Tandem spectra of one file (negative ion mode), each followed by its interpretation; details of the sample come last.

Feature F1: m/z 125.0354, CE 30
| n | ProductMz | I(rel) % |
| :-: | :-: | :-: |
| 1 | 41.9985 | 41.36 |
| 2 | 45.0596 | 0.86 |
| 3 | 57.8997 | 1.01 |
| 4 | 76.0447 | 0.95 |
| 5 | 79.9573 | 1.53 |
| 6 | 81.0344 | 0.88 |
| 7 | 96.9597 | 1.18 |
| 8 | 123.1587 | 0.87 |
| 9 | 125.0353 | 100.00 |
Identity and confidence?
Likely formula C5H6N2O2 ([M-H]-, ion C5H5N2O2-). Estimated probability 0.97. RT = 1.2 min.
Assigned peaks: 41.9985 = CNO- | 125.0353 = C5H5N2O2- precursor
Chance of each structure for C5H6N2O2 [M-H]-: Thymine, Cc1cnc(O)nc1O: 0.30 | 6-methyl-1H-pyrimidine-2,4-dione, Cc1cc(=O)[nH]c(=O)[nH]1: 0.12 | 4-ethenyl-5-hydroxy-1,3-dihydroimidazol-2-one, C=Cc1[nH]c(=O)[nH]c1O: 0.07 | other: 0.51

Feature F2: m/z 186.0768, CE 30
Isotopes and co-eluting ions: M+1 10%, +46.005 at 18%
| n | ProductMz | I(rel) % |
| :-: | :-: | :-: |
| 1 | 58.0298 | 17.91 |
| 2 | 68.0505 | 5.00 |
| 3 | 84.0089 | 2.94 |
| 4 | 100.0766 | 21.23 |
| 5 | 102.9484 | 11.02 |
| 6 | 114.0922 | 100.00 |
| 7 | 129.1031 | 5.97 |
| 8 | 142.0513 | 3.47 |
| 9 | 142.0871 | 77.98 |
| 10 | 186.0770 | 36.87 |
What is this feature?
Likely formula C8H13NO4 ([M-H]-, ion C8H12NO4-). Estimated probability 0.99. RT = 1.1 min.
Assigned peaks: 58.0298 = C2H4NO- | 68.0505 = C4H6N- | 100.0766 = C5H10NO- | 114.0922 = C6H12NO- | 142.0871 = C7H12NO2- | 186.0770 = C8H12NO4- precursor
Chance of each structure for C8H13NO4 [M-H]-: 3-methyl-2-(2-oxopropanoylamino)butanoic acid, CC(=O)C(=O)NC(C(=O)O)C(C)C: 0.08 | CCCC(NC(=O)C(C)=O)C(=O)O (in silico): 0.05 | other: 0.87

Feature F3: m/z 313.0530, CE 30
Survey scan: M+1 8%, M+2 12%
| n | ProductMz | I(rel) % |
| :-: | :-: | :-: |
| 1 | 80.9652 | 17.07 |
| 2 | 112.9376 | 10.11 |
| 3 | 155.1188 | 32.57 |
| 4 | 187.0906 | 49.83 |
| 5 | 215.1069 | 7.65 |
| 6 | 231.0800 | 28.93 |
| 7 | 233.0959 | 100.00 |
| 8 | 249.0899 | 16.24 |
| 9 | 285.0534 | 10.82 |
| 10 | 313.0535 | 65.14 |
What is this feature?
Likely formula C9H18N2O6S2 ([M-H]-, ion C9H17N2O6S2-). Class: Carboxylic acids and derivatives. Estimated probability 0.99. RT = 1.3 min.
Assigned peaks: 80.9652 = HO3S- | 112.9376 = HO3S2- | 155.1188 = C8H15N2O- | 187.0906 = C8H15N2OS- | 231.0800 = C9H15N2O3S- | 233.0959 = C9H17N2O3S- | 313.0535 = C9H17N2O6S2- precursor

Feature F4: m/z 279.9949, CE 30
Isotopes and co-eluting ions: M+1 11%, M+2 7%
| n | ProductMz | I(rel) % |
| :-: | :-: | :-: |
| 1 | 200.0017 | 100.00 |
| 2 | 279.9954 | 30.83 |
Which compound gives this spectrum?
Likely formula C8H11NO6S2 ([M-H]-, ion C8H10NO6S2-). Class: Benzene and substituted derivatives. Estimated probability 0.99. RT = 1.1 min.
Assigned peaks: 200.0017 = C7H6NO4S- | 279.9954 = C8H10NO6S2- precursor

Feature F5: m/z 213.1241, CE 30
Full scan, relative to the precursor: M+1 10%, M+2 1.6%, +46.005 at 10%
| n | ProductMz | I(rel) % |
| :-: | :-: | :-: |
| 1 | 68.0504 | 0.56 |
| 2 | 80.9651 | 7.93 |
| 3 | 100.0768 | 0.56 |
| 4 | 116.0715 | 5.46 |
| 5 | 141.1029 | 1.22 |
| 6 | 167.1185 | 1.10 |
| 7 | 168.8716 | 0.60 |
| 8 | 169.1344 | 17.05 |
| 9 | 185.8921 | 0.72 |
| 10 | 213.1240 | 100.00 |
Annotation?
Ion formula C10H17N2O3-; adduct and structure open. Class: Carboxylic acids and derivatives. Estimated probability 1.00. RT = 1.2 min.
Assigned peaks: 116.0715 = C5H10NO2- | 141.1029 = C7H13N2O- | 167.1185 = C9H15N2O- | 169.1344 = C9H17N2O- | 213.1240 = C10H17N2O3- precursor

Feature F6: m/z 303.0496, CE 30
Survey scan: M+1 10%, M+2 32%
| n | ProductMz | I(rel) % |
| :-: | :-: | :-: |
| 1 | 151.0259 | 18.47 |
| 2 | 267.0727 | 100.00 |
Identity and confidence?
Ion formula C10H12ClN4O5-; adduct and structure open. Estimated probability 0.99. RT = 1.1 min.
Assigned peaks: 151.0259 = C5H3N4O2- | 267.0727 = C10H11N4O5-

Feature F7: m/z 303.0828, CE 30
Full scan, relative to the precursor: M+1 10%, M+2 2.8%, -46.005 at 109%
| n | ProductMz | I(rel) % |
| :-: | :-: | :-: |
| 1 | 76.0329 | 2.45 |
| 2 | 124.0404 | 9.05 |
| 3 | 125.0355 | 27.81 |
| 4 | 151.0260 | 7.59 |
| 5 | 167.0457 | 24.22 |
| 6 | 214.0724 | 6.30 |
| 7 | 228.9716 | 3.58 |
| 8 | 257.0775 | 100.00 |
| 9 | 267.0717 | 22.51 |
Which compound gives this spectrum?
5-Methyluridine, C10H14N2O6, [M+HCOO]-, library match (level 2). SMILES Cc1cn(C2OC(CO)C(O)C2O)c(=O)[nH]c1=O. Class: Nucleosides, nucleotides, and analogues > Pyrimidine nucleosides. RT = 1.2 min.
Assigned peaks: 124.0404 = C6H6NO2- | 125.0355 = C5H5N2O2- from *n1cc(C)c(=O)[nH]c1=O | 167.0457 = C7H7N2O3- | 214.0724 = C9H12NO5- | 257.0775 = C10H13N2O6-

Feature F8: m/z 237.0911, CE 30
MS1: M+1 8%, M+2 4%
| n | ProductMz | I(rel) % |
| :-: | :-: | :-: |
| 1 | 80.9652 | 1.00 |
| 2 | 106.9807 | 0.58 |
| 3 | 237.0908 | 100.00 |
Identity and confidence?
Likely formula C8H18N2O4S ([M-H]-, ion C8H17N2O4S-). Estimated probability 0.96. RT = 1.2 min.
Assigned peaks: 80.9652 = HO3S- | 106.9807 = C2H3O3S- | 237.0908 = C8H17N2O4S- precursor

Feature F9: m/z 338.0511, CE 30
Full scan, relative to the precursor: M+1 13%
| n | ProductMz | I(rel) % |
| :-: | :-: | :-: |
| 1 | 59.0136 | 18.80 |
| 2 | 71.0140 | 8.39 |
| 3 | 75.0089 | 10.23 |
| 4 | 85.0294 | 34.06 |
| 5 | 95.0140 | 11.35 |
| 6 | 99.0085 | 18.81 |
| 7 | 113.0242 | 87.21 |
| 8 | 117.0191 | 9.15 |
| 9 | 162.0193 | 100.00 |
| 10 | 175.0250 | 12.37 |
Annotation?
Likely formula C14H13NO9 ([M-H]-, ion C14H12NO9-). Class: Organooxygen compounds. Estimated probability 0.98. RT = 1.2 min.
Assigned peaks: 59.0136 = C2H3O2- | 71.0140 = C3H3O2- | 75.0089 = C2H3O3- | 85.0294 = C4H5O2- | 95.0140 = C5H3O2- | 99.0085 = C4H3O3- | 113.0242 = C5H5O3- | 117.0191 = C4H5O4- | 175.0250 = C6H7O6-

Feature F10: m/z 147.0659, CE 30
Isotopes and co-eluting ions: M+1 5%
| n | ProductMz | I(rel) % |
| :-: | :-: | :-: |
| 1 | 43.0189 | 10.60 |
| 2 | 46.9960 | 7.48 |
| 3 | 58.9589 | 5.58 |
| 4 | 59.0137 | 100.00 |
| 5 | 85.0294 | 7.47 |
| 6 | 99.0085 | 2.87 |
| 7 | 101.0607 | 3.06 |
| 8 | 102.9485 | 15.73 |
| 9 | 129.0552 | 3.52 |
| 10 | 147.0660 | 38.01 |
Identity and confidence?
Likely formula C6H12O4 ([M-H]-, ion C6H11O4-). Estimated probability 0.97. RT = 1.2 min.
Assigned peaks: 43.0189 = C2H3O- | 59.0137 = C2H3O2- | 85.0294 = C4H5O2- | 147.0660 = C6H11O4- precursor
Chance of each structure for C6H12O4 [M-H]-: 3,5-dihydroxyhexanoic acid, CC(O)CC(O)CC(=O)O: 0.36 | Mevalonate, CC(O)(CCO)CC(=O)O: 0.05 | other: 0.59

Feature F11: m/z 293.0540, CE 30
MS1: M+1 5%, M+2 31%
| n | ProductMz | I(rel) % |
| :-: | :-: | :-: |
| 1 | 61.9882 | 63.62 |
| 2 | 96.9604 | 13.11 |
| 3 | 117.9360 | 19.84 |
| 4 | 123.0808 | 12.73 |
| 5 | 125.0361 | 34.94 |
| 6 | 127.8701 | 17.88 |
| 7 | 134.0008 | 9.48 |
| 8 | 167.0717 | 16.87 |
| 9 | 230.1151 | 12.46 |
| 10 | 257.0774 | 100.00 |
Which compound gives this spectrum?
Ion formula C10H14ClN2O6-; adduct and structure open. Class: Pyrimidine nucleosides. Estimated probability 1.00. RT = 1.2 min.
Assigned peaks: 123.0808 = C8H11O- | 125.0361 = C5H5N2O2- | 134.0008 = C4H5ClNO2- | 167.0717 = C9H11O3- | 257.0774 = C10H13N2O6-

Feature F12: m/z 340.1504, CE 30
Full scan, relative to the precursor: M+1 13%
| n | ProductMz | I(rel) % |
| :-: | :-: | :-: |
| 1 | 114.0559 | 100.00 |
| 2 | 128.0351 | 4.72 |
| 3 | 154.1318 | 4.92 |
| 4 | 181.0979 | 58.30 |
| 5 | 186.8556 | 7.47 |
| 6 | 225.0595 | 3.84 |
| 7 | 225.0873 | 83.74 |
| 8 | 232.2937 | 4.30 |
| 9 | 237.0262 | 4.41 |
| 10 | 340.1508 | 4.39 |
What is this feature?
Ion formula C15H22N3O6-; adduct and structure open. Estimated probability 1.00. RT = 1.3 min.
Assigned peaks: 114.0559 = C5H8NO2- | 128.0351 = C5H6NO3- | 181.0979 = C9H13N2O2- | 225.0873 = C10H13N2O4- | 340.1508 = C15H22N3O6- precursor

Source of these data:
Species: Mus musculus
Acquired on: Thermo Orbitrap Exploris 120
Study design: Young mice were gavaged with sodium fluoride at low or high dose or with saline for 8 weeks to test how fluoride affects the intestinal barrier and gut microbiota. Ileal contents were profiled by untargeted metabolomics to link metabolite changes to barrier and cytoskeleton effects.
Time: 8 weeks
Strain: C57BL/6J
Treatment: saline control (gavage)
Material: ileal contents
Extract: 80% methanol-water
Dose: 0 mg/kg
Study: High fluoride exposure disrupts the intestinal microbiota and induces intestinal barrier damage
